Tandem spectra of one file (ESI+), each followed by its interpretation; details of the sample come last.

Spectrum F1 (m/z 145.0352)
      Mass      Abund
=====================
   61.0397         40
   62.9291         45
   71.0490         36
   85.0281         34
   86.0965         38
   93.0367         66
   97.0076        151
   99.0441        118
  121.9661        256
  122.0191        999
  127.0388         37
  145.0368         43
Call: No annotation. Elutes at 2.5 min.

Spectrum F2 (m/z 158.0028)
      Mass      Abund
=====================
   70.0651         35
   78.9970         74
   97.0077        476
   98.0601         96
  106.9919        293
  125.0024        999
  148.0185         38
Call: No annotation. Elutes at 2.6 min.

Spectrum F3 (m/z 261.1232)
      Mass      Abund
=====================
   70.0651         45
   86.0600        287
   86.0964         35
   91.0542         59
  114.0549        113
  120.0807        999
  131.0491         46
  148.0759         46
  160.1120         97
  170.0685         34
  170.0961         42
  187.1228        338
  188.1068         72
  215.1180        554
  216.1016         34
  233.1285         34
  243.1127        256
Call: No confident match or formula. Elutes at 2.6 min.

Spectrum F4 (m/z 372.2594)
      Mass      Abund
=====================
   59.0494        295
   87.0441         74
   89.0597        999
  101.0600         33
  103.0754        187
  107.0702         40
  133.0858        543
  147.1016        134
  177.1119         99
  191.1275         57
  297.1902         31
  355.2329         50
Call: C16H38NO8+; most likely C16H34O8 as [M+NH4]+. No structure assigned. Elutes at 2.6 min.
Structure candidates for C16H34O8 [M+NH4]+, most likely first: COCCOCCOCCOCCOCCOCCOCCOC: 8% | CC(O)COC(C)COCCOCCOCCOCCOCCO (in silico): 6% | OCCCOCCOCCOCCOCCOCCOCCCO: 4% | not listed: 82%
Peaks: 59.0494 C3H7O+ | 87.0441 C4H7O2+ | 89.0597 C4H9O2+ | 103.0754 C5H11O2+ | 107.0702 C4H11O3+ | 133.0858 C6H13O3+ | 147.1016 C7H15O3+ | 177.1119 C8H17O4+ | 191.1275 C9H19O4+ | 355.2329 C16H35O8+

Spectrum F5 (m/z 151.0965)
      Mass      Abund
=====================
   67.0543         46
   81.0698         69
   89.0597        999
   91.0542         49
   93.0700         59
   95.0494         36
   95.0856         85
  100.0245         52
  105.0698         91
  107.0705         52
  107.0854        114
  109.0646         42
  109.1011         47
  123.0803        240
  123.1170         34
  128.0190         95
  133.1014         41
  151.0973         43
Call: C6H15O4+; most likely C6H14O4 as [M+H]+. No structure assigned. Class: Organooxygen compounds. Elutes at 2.6 min.
Structure candidates for C6H14O4 [M+H]+, most likely first: Triethylene glycol, OCCOCCOCCO: 62% | not listed: 38%
Peaks: 67.0543 C5H7+ | 89.0597 C4H9O2+ | 107.0705 C4H11O3+ | 151.0973 C6H15O4+ precursor

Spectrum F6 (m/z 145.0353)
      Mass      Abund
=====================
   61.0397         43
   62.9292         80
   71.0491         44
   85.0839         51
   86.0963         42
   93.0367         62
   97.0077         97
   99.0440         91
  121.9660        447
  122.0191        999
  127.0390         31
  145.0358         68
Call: Unassigned. Elutes at 2.6 min.

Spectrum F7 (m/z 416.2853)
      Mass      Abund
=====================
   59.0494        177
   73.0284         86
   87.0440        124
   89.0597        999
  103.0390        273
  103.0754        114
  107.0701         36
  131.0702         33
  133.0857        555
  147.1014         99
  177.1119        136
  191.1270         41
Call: C18H42NO9+; most likely C18H38O9 as [M+NH4]+. No structure assigned. Class: Organooxygen compounds. Elutes at 2.6 min.
Structure candidates for C18H38O9 [M+NH4]+, most likely first: CC(O)COC(C)COCCOCCOCCOCCOCCOCCO (in silico): 13% | COCCOCCOCCOCCOCCOCCOCCOCCCO: 5% | COCCOCCOCCOCCOCCOCCOCCOCCOC: 5% | CC(CO)OCC(C)OCCOCCOCCOCCOCCOCCO (in silico): 3% | not listed: 74%
Peaks: 59.0494 C3H7O+ | 73.0284 C3H5O2+ | 87.0440 C4H7O2+ | 89.0597 C4H9O2+ | 103.0390 C4H7O3+ | 103.0754 C5H11O2+ | 133.0857 C6H13O3+ | 147.1014 C7H15O3+ | 177.1119 C8H17O4+ | 191.1270 C9H19O4+

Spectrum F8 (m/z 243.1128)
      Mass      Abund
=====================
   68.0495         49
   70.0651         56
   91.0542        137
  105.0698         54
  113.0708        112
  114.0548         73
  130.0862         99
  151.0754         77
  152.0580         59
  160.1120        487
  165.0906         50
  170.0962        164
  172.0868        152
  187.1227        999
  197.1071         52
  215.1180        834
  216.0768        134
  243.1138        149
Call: Ion formula C14H15N2O2+; adduct and structure open. Elutes at 2.7 min.
Structure candidates, most likely first: cyclo(-L-Phe-D-6-Hyp), O=C1C(Cc2ccccc2)N=C(O)C2(O)CCCN12 as [M+H-H2O]+: 10% | cyclo(6,7-en-Pro-Phe), O=C1NC(Cc2ccccc2)C(=O)N2CCC=C12 as [M+H]+: 8% | not listed: 82%
Peaks: 68.0495 C4H6N+ | 70.0651 C4H8N+ | 91.0542 C7H7+ | 105.0698 C8H9+ | 113.0708 C5H9N2O+ | 114.0548 C5H8NO2+ | 151.0754 C9H11O2+ | 160.1120 C11H14N+ | 165.0906 C10H13O2+ | 170.0962 C12H12N+ | 187.1227 C12H15N2+ | 197.1071 C13H13N2+ | 215.1180 C13H15N2O+ | 243.1138 C14H15N2O2+ precursor

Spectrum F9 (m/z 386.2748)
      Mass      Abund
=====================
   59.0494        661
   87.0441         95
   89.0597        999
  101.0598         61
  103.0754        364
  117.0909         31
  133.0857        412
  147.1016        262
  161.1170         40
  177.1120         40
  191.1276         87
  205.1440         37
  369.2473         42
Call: C17H40NO8+; most likely C17H36O8 as [M+NH4]+. No structure assigned. Elutes at 2.8 min.
Peaks: 59.0494 C3H7O+ | 87.0441 C4H7O2+ | 89.0597 C4H9O2+ | 101.0598 C5H9O2+ | 103.0754 C5H11O2+ | 133.0857 C6H13O3+ | 147.1016 C7H15O3+ | 161.1170 C8H17O3+ | 177.1120 C8H17O4+ | 191.1276 C9H19O4+ | 369.2473 C17H37O8+

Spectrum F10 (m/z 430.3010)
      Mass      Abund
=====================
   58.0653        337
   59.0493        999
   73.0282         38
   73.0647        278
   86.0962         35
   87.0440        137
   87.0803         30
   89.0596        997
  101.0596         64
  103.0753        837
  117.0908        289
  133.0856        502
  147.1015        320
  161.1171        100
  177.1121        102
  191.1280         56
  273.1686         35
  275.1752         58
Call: Ion formula C19H44NO9+; adduct and structure open. Elutes at 2.8 min.
Peaks: 59.0493 C3H7O+ | 73.0647 C4H9O+ | 87.0440 C4H7O2+ | 89.0596 C4H9O2+ | 101.0596 C5H9O2+ | 103.0753 C5H11O2+ | 117.0908 C6H13O2+ | 133.0856 C6H13O3+ | 147.1015 C7H15O3+ | 161.1171 C8H17O3+ | 177.1121 C8H17O4+ | 191.1280 C9H19O4+

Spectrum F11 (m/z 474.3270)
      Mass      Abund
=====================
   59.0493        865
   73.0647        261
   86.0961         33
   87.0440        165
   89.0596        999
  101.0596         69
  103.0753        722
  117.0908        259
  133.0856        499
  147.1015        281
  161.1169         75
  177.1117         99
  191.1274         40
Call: C21H48NO10+; most likely C21H44O10 as [M+NH4]+. No structure assigned. Elutes at 2.9 min.
Structure candidates for C21H44O10 [M+NH4]+, most likely first: CCOCCOCCOCCOCCOCCOCCOCCOCCOCCOC: 12% | not listed: 88%
Peaks: 59.0493 C3H7O+ | 73.0647 C4H9O+ | 87.0440 C4H7O2+ | 89.0596 C4H9O2+ | 101.0596 C5H9O2+ | 103.0753 C5H11O2+ | 117.0908 C6H13O2+ | 133.0856 C6H13O3+ | 147.1015 C7H15O3+ | 161.1169 C8H17O3+ | 177.1117 C8H17O4+

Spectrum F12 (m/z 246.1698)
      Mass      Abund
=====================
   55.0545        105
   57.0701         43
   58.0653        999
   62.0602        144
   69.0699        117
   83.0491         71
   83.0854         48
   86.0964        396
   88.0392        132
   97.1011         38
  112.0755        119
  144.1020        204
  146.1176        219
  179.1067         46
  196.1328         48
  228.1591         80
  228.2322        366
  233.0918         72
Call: Ion formula C12H24NO4+; adduct and structure open. Elutes at 2.9 min.
Peaks: 55.0545 C4H7+ | 57.0701 C4H9+ | 58.0653 C3H8N+ | 62.0602 C2H8NO+ | 69.0699 C5H9+ | 83.0491 C5H7O+ | 83.0854 C6H11+ | 86.0964 C5H12N+ | 88.0392 C3H6NO2+ | 112.0755 C6H10NO+ | 144.1020 C7H14NO2+ | 146.1176 C7H16NO2+ | 179.1067 C11H15O2+ | 196.1328 C11H18NO2+ | 228.1591 C12H22NO3+

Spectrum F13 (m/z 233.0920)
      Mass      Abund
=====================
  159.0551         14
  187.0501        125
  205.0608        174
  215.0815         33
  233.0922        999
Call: [M+H]+ of C12H12N2O3: nalidixic acid, CCn1cc(C(=O)O)c(=O)c2ccc(C)nc21. Elutes at 3.0 min.
Structure candidates for C12H12N2O3 [M+H]+, most likely first: nalidixic acid, CCn1cc(C(=O)O)c(=O)c2ccc(C)nc21: 93% | not listed: 7%
Peaks: 159.0551 C9H7N2O+ | 187.0501 C10H7N2O2+ | 205.0608 C10H9N2O3+ | 215.0815 C12H11N2O2+ | 233.0922 C12H13N2O3+ precursor

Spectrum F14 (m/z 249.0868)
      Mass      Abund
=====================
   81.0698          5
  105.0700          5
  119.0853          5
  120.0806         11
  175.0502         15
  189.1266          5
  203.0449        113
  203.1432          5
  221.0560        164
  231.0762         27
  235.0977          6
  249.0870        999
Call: C12H13N2O4+; most likely C12H12N2O4 as [M+H]+. No structure assigned. Elutes at 3.0 min.
Structure candidates for C12H12N2O4 [M+H]+, most likely first: Hydroxynalidixic acid, CCn1cc(C(=O)O)c(=O)c2ccc(CO)nc21: 10% | CCn1cc(C(=O)O)c(=O)c2cc(O)c(C)nc21: 4% | not listed: 86%
Peaks: 120.0806 C8H10N+ | 175.0502 C9H7N2O2+ | 203.0449 C10H7N2O3+ | 221.0560 C10H9N2O4+ | 231.0762 C12H11N2O3+ | 249.0870 C12H13N2O4+ precursor

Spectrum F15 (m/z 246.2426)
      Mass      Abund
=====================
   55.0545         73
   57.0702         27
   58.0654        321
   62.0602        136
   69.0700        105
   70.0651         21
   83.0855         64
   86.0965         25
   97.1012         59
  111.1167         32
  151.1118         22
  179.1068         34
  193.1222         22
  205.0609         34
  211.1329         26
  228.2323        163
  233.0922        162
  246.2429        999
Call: C14H32NO2+; most likely C14H31NO2 as [M+H]+. No structure assigned. Elutes at 3.0 min.
Structure candidates for C14H31NO2 [M+H]+, most likely first: 2-hydroxy-N,N-dimethyldodecan-1-amine oxide, CCCCCCCCCCC(O)C[N+](C)(C)[O-]: 11% | not listed: 89%
Peaks: 55.0545 C4H7+ | 57.0702 C4H9+ | 58.0654 C3H8N+ | 62.0602 C2H8NO+ | 69.0700 C5H9+ | 70.0651 C4H8N+ | 83.0855 C6H11+ | 86.0965 C5H12N+ | 97.1012 C7H13+ | 111.1167 C8H15+ | 228.2323 C14H30NO+ | 246.2429 C14H32NO2+ precursor

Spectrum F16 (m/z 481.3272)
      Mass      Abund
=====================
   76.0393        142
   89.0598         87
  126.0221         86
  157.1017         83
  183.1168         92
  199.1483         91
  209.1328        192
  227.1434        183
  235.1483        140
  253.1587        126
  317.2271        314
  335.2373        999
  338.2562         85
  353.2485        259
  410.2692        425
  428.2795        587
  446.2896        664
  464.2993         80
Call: C26H45N2O6+; most likely C26H41NO6 as [M+NH4]+. No structure assigned. Elutes at 3.0 min.
Structure candidates for C26H41NO6 [M+NH4]+, most likely first: 7-oxo-glycodeoxycholate, CC(CCC(=O)NCC(=O)O)C1CCC2C3C(=O)CC4CC(O)CCC4(C)C3CC(O)C12C: 28% | not listed: 72%
Peaks: 76.0393 C2H6NO2+ | 157.1017 C12H13+ | 183.1168 C14H15+ | 199.1483 C15H19+ | 209.1328 C16H17+ | 227.1434 C16H19O+ | 235.1483 C18H19+ | 253.1587 C18H21O+ | 317.2271 C24H29+ | 335.2373 C24H31O+ | 353.2485 C24H33O2+ | 410.2692 C26H36NO3+ | 428.2795 C26H38NO4+ | 446.2896 C26H40NO5+ | 464.2993 C26H42NO6+

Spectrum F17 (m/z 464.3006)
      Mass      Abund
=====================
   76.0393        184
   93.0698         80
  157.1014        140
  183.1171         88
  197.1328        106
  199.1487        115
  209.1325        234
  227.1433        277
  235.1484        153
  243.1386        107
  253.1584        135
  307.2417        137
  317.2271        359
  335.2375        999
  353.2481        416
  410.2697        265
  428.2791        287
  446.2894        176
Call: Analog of glycocholic acid (CC(CCC(=O)NCC(=O)O)C1CCC2C3C(O)CC4CC(O)CCC4(C)C3CC(O)C12C); mass difference -2.0157, -H2. Ion C26H42NO6+, neutral C26H41NO6. Probably two fewer hydrogens (one more ring or double bond); the site is not known. The formula is firmer than the structure. Elutes at 3.0 min.
Peaks: 76.0393 C2H6NO2+ | 157.1014 C12H13+ | 183.1171 C14H15+ | 197.1328 C15H17+ | 199.1487 C15H19+ | 209.1325 C16H17+ | 227.1433 C16H19O+ | 235.1484 C18H19+ | 253.1584 C18H21O+ | 307.2417 C23H31+ | 317.2271 C24H29+ | 335.2375 C24H31O+ | 353.2481 C24H33O2+ | 410.2697 C26H36NO3+ | 428.2791 C26H38NO4+ | 446.2894 C26H40NO5+

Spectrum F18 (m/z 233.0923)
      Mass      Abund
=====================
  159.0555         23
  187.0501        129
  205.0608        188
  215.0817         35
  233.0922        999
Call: [M+H]+ of C12H12N2O3: nalidixic acid, CCn1cc(C(=O)O)c(=O)c2ccc(C)nc21. Elutes at 3.1 min.
Structure candidates for C12H12N2O3 [M+H]+, most likely first: nalidixic acid, CCn1cc(C(=O)O)c(=O)c2ccc(C)nc21: 93% | not listed: 7%
Peaks: 159.0555 C9H7N2O+ | 187.0501 C10H7N2O2+ | 205.0608 C10H9N2O3+ | 215.0817 C12H11N2O2+ | 233.0922 C12H13N2O3+ precursor

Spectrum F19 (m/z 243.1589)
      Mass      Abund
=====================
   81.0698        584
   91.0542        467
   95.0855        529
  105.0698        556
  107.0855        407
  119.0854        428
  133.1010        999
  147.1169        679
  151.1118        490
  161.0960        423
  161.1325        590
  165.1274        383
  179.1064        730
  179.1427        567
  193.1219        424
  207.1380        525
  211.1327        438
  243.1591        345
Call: Ion formula C13H23O4+; adduct and structure open. Elutes at 3.1 min.
Peaks: 81.0698 C6H9+ | 91.0542 C7H7+ | 95.0855 C7H11+ | 105.0698 C8H9+ | 107.0855 C8H11+ | 119.0854 C9H11+ | 133.1010 C10H13+ | 147.1169 C11H15+ | 151.1118 C10H15O+ | 161.0960 C11H13O+ | 161.1325 C12H17+ | 165.1274 C11H17O+ | 179.1064 C11H15O2+ | 179.1427 C12H19O+ | 193.1219 C12H17O2+ | 207.1380 C13H19O2+ | 211.1327 C12H19O3+ | 243.1591 C13H23O4+ precursor

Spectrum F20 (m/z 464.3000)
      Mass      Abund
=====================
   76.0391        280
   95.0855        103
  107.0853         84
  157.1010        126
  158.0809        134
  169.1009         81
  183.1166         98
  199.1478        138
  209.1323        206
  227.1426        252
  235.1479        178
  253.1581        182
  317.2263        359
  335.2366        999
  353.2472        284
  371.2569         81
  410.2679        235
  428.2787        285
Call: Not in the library, but it fragments like glycocholic acid (CC(CCC(=O)NCC(=O)O)C1CCC2C3C(O)CC4CC(O)CCC4(C)C3CC(O)C12C) offset by -2.0157 = -H2. Formula C26H41NO6, [M+H]+. Suggests two fewer hydrogens (one more ring or double bond). The link is tentative. Elutes at 3.1 min.
Peaks: 76.0391 C2H6NO2+ | 107.0853 C8H11+ | 157.1010 C12H13+ | 158.0809 C7H12NO3+ | 169.1009 C13H13+ | 183.1166 C14H15+ | 199.1478 C15H19+ | 209.1323 C16H17+ | 227.1426 C16H19O+ | 235.1479 C18H19+ | 253.1581 C18H21O+ | 317.2263 C24H29+ | 335.2366 C24H31O+ | 353.2472 C24H33O2+ | 410.2679 C26H36NO3+ | 428.2787 C26H38NO4+

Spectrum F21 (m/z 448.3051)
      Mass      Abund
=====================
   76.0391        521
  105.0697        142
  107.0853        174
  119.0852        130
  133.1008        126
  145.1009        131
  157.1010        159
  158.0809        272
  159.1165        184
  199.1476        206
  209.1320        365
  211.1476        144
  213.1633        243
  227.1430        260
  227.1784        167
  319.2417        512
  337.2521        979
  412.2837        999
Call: C26H43NO6, seen as [M+H-H2O]+. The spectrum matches glycocholic acid, C12(C)CCC(O)CC1CC(O)C1C2CC(O)C2(C)C(C(C)CCC(=O)NCC(=O)O)CCC12 (MSI level 2). Elutes at 3.1 min.
Peaks: 76.0391 C2H6NO2+ | 105.0697 C8H9+ | 107.0853 C8H11+ | 119.0852 C9H11+ | 133.1008 C10H13+ | 145.1009 C11H13+ | 157.1010 C12H13+ | 158.0809 C7H12NO3+ from *C(C)CCC(=O)NCC(=O)O | 159.1165 C12H15+ | 199.1476 C15H19+ | 209.1320 C16H17+ | 211.1476 C16H19+ | 213.1633 C16H21+ | 227.1430 C16H19O+ | 227.1784 C17H23+ | 319.2417 C24H31+ | 337.2521 C24H33O+ | 412.2837 C26H38NO3+

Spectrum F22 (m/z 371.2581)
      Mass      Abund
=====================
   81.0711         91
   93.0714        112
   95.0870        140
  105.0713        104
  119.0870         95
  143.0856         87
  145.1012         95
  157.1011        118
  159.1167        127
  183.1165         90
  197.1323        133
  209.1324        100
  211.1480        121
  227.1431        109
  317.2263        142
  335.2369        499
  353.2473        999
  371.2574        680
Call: Ion formula C24H35O3+; adduct and structure open. Elutes at 3.1 min.
Peaks: 143.0856 C11H11+ | 145.1012 C11H13+ | 157.1011 C12H13+ | 159.1167 C12H15+ | 183.1165 C14H15+ | 197.1323 C15H17+ | 209.1324 C16H17+ | 211.1480 C16H19+ | 227.1431 C16H19O+ | 317.2263 C24H29+ | 335.2369 C24H31O+ | 353.2473 C24H33O2+ | 371.2574 C24H35O3+ precursor

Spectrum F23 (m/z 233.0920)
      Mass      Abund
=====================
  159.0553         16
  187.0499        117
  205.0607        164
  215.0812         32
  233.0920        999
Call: [M+H]+ of C12H12N2O3: nalidixic acid, CCn1cc(C(=O)O)c(=O)c2ccc(C)nc21. Elutes at 3.2 min.
Structure candidates for C12H12N2O3 [M+H]+, most likely first: nalidixic acid, CCn1cc(C(=O)O)c(=O)c2ccc(C)nc21: 93% | not listed: 7%
Peaks: 159.0553 C9H7N2O+ | 187.0499 C10H7N2O2+ | 205.0607 C10H9N2O3+ | 215.0812 C12H11N2O2+ | 233.0920 C12H13N2O3+ precursor

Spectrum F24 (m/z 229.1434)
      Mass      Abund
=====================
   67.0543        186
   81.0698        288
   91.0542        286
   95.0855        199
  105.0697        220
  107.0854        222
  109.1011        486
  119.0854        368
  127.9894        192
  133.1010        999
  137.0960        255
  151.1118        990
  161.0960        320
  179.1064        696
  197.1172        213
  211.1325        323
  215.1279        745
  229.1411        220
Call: C12H21O4+; most likely C12H20O4 as [M+H]+. No structure assigned. Elutes at 3.2 min.
Peaks: 67.0543 C5H7+ | 81.0698 C6H9+ | 91.0542 C7H7+ | 95.0855 C7H11+ | 105.0697 C8H9+ | 107.0854 C8H11+ | 109.1011 C8H13+ | 119.0854 C9H11+ | 133.1010 C10H13+ | 137.0960 C9H13O+ | 151.1118 C10H15O+ | 161.0960 C11H13O+ | 179.1064 C11H15O2+ | 197.1172 C11H17O3+ | 211.1325 C12H19O3+ | 215.1279 C11H19O4+ | 229.1411 C12H21O4+ precursor

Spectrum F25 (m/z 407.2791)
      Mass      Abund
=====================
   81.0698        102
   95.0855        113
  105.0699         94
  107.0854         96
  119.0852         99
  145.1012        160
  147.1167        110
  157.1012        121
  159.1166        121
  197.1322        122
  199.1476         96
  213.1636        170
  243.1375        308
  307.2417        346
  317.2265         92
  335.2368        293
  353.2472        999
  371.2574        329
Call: [M+H]+ of 3-alpha-7-beta-12-keto (C24H38O5); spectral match. C1(C(C)CCC(=O)O)CCC2C3C(O)CC4CC(O)CCC4(C)C3CC(=O)C12C. Elutes at 3.2 min.
Peaks: 81.0698 C6H9+ | 95.0855 C7H11+ | 105.0699 C8H9+ | 107.0854 C8H11+ | 119.0852 C9H11+ | 145.1012 C11H13+ | 147.1167 C11H15+ | 157.1012 C12H13+ | 159.1166 C12H15+ | 197.1322 C15H17+ | 199.1476 C15H19+ | 213.1636 C16H21+ | 307.2417 C23H31+ | 317.2265 C24H29+ | 335.2368 C24H31O+ | 353.2472 C24H33O2+ | 371.2574 C24H35O3+

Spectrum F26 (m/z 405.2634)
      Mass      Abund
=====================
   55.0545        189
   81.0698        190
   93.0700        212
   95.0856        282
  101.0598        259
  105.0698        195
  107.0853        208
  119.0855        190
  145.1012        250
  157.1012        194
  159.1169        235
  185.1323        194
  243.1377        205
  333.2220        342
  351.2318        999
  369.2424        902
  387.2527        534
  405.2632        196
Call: C24H37O5+; most likely C24H36O5 as [M+H]+. No structure assigned. Class: Steroids and steroid derivatives. Elutes at 3.2 min.
Structure candidates for C24H36O5 [M+H]+, most likely first: 12alpha-hydroxy-3,7-diketocholanic acid, CC(CCC(=O)O)C1CCC2C3C(=O)CC4CC(=O)CCC4(C)C3CC(O)C12C: 15% | 3alpha,12alpha-Dihydroxy-6-oxo-5beta-chol-7-en-24-oic Acid, CC(CCC(=O)O)C1CCC2C3=CC(=O)C4CC(O)CCC4(C)C3CC(O)C21C: 9% | 6,7-diketolithocholic acid, CC(CCC(=O)O)C1CCC2C3C(=O)C(=O)C4CC(O)CCC4(C)C3CCC12C: 4% | 3alpha-Hydroxy-1,7-dioxo-5beta-cholan-24-oic Acid, CC(CCC(=O)O)C1CCC2C3C(=O)CC4CC(O)CC(=O)C4(C)C3CCC12C: 4% | 2beta,3beta-Dihydroxy-6-oxo-5alpha-chol-7-en-24-oic acid, CC(CCC(=O)O)C1CCC2C3=CC(=O)C4CC(O)C(O)CC4(C)C3CCC21C: 3% | not listed: 65%
Peaks: 55.0545 C4H7+ | 81.0698 C6H9+ | 93.0700 C7H9+ | 95.0856 C7H11+ | 101.0598 C5H9O2+ | 105.0698 C8H9+ | 107.0853 C8H11+ | 119.0855 C9H11+ | 145.1012 C11H13+ | 157.1012 C12H13+ | 159.1169 C12H15+ | 185.1323 C14H17+ | 243.1377 C16H19O2+ | 333.2220 C24H29O+ | 351.2318 C24H31O2+ | 369.2424 C24H33O3+ | 387.2527 C24H35O4+ | 405.2632 C24H37O5+ precursor

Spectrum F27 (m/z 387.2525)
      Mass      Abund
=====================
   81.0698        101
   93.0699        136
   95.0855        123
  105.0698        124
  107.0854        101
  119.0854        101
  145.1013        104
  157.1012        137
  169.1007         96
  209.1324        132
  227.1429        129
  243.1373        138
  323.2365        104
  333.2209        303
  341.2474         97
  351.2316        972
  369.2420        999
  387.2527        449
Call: Ion formula C24H35O4+; adduct and structure open. Possibly formed in the source. Elutes at 3.2 min.
Peaks: 81.0698 C6H9+ | 93.0699 C7H9+ | 95.0855 C7H11+ | 105.0698 C8H9+ | 107.0854 C8H11+ | 119.0854 C9H11+ | 145.1013 C11H13+ | 157.1012 C12H13+ | 169.1007 C13H13+ | 209.1324 C16H17+ | 227.1429 C16H19O+ | 243.1373 C16H19O2+ | 323.2365 C23H31O+ | 333.2209 C24H29O+ | 341.2474 C23H33O2+ | 351.2316 C24H31O2+ | 369.2420 C24H33O3+ | 387.2527 C24H35O4+ precursor

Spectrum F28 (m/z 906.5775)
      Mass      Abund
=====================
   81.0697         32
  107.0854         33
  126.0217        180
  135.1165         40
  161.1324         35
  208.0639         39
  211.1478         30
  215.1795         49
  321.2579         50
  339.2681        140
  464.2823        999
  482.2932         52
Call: No confident match or formula. Elutes at 3.2 min.

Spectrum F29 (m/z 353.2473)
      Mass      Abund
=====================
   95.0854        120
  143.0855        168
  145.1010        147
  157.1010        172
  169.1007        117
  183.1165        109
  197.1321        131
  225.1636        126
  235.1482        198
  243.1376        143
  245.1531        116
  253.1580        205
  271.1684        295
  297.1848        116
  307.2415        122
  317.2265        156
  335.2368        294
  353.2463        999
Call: Ion formula C24H33O2+; adduct and structure open. Class: Steroids and steroid derivatives. Possibly an in-source product of F25. Elutes at 3.2 min.
Peaks: 95.0854 C7H11+ | 143.0855 C11H11+ | 145.1010 C11H13+ | 157.1010 C12H13+ | 169.1007 C13H13+ | 183.1165 C14H15+ | 197.1321 C15H17+ | 225.1636 C17H21+ | 235.1482 C18H19+ | 243.1376 C16H19O2+ | 245.1531 C16H21O2+ | 253.1580 C18H21O+ | 271.1684 C18H23O2+ | 297.1848 C20H25O2+ | 307.2415 C23H31+ | 317.2265 C24H29+ | 335.2368 C24H31O+ | 353.2463 C24H33O2+ precursor

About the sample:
Source given for the study: community of organisms
Instrument: Q Exactive Plus
Preparation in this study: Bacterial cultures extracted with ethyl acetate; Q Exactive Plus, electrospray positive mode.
Method: Q Exactive Plus, positive ESI
Extract: ethyl acetate
Material: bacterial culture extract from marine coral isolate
Project: 18 Bacterial Strains 03092020
